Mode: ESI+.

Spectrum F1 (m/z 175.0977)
54.035 <428>(C3H4N+ (loss of C6H7N3)) 68.050 <279>(C4H6N+ (loss of C5H5N3)) 69.891 <239> 83.061 <235>(C4H7N2+ (loss of C5H4N2)) 95.061 <707>(C5H7N2+ (loss of C4H4N2)) 97.076 <242>(C5H9N2+ (loss of C4H2N2)) 108.056 <202>(C5H6N3+ (loss of C4H5N)) 109.076 <456>(C6H9N2+ (loss of C3H2N2)) 122.071 <624>(C6H8N3+ (loss of C3H3N)) 134.071 <251>(C7H8N3+ (loss of C2H3N)) 136.087 <999>(C7H10N3+ (loss of C2HN)) 137.095 <280> 150.102 <296> 160.087 <240>
-> Ion formula C9H11N4+; adduct and structure open. May be an in-source fragment. (p = 0.90). RT 628 s.

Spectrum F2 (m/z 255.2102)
81.070 <184>(C6H9+ (loss of C13H18)) 93.070 <113>(C7H9+ (loss of C12H18)) 95.086 <69>(C7H11+ (loss of C12H16)) 105.070 <126>(C8H9+ (loss of C11H18)) 107.086 <56>(C8H11+ (loss of C11H16)) 119.085 <61>(C9H11+ (loss of C10H16)) 131.086 <65>(C10H11+ (loss of C9H16)) 133.101 <128>(C10H13+ (loss of C9H14)) 145.101 <144>(C11H13+ (loss of C8H14)) 147.117 <251>(C11H15+ (loss of C8H12)) 159.116 <303>(C12H15+ (loss of C7H12)) 161.132 <66>(C12H17+ (loss of C7H10)) 173.132 <326>(C13H17+ (loss of C6H10)) 255.210 <999>(C19H27+ precursor)
-> Ion formula C19H27+; adduct and structure open. Class: Steroids and steroid derivatives. (p = 1.00). RT 649 s.

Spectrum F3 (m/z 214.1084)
57.071 <44> 81.070 <42>(C6H9+ (loss of C5H3N5)) 91.029 <69>(C5H3N2+ (loss of C6H9N3)) 105.045 <45>(C6H5N2+ (loss of C5H7N3)) 122.071 <46>(C6H8N3+ (loss of C5H4N2)) 132.056 <282>(C7H6N3+ (loss of C4H6N2)) 134.071 <46>(C7H8N3+ (loss of C4H4N2)) 146.071 <166>(C8H8N3+ (loss of C3H4N2)) 160.086 <34> 161.082 <37>(C8H9N4+ (loss of C3H3N)) 173.082 <340>(C9H9N4+ (loss of C2H3N)) 174.090 <51>(C9H10N4+•) 187.098 <157>(C10H11N4+ (loss of HCN)) 214.108 <999>(C11H12N5+ precursor)
-> Ion formula C11H12N5+; adduct and structure open. (p = 1.00). RT 653 s.

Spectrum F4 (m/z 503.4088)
57.071 <62>(C4H9+) 71.086 <34> 85.102 <12> 89.039 <49>(C7H5+) 117.033 <154>(C8H5O+) 134.036 <12> 135.044 <26> 145.028 <372>(C9H5O2+) 149.059 <69>(C9H9O2+) 163.039 <26> 177.054 <999>(C10H9O3+) 186.054 <52> 195.065 <361>(C10H11O4+)
-> Ion formula C32H55O4+; adduct and structure open. (p = 0.96). RT 656 s.

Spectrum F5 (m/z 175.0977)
68.050 <121>(C4H6N+ (loss of C5H5N3)) 82.053 <444> 86.024 <148> 93.045 <300>(C5H5N2+ (loss of C4H6N2)) 94.040 <142>(C4H4N3+ (loss of C5H7N)) 94.053 <178>(C5H6N2+•) 95.061 <282>(C5H7N2+ (loss of C4H4N2)) 108.056 <217>(C5H6N3+ (loss of C4H5N)) 134.071 <917>(C7H8N3+ (loss of C2H3N)) 135.066 <818>(C6H7N4+ (loss of C3H4)) 135.079 <992>(C7H9N3+•) 136.074 <999>(C6H8N4+•) 149.082 <490>(C7H9N4+ (loss of C2H2)) 175.098 <250>(C9H11N4+ precursor)
-> Ion formula C9H11N4+; adduct and structure open. (p = 0.96). RT 665 s.

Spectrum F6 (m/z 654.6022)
55.055 <166>(C4H7+) 59.050 <356>(C3H7O+) 60.045 <999>(C2H6NO+) 67.055 <236>(C5H7+) 69.070 <175>(C5H9+) 81.070 <231>(C6H9+) 91.054 <154>(C7H7+) 93.070 <161>(C7H9+) 95.086 <218>(C7H11+) 262.253 <406>(C18H32N+) 280.263 <380>(C18H34NO+) 298.273 <183>(C18H36NO2+) 618.583 <155>(C40H76NO3+ (loss of 2 H2O)) 636.592 <925>(C40H78NO4+ (loss of H2O))
-> Likely formula C40H79NO5 ([M+H]+, ion C40H80NO5+). (p = 0.98). RT 708 s.

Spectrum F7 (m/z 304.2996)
58.066 <284>(C3H8N+) 90.977 <44> 91.055 <966>(C7H7+) 95.086 <18> 113.060 <17> 167.993 <17> 212.237 <233>(C14H30N+ (loss of C7H8)) 304.299 <999>(C21H38N+ precursor)
-> Ion formula C21H38N+; adduct and structure open. (p = 1.00). RT 724 s.

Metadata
MS platform: Q Exactive Plus
This injection: material: backyard soil; method: C18 reverse phase, positive mode, Q Exactive Plus; state: CA; extract: methanol/dichloromethane/ethyl acetate/acetonitrile 1:1:1:1; setting: city: Ladera Ranch
Title: Universtiy of Oklahoma USA soils 2019
MassIVE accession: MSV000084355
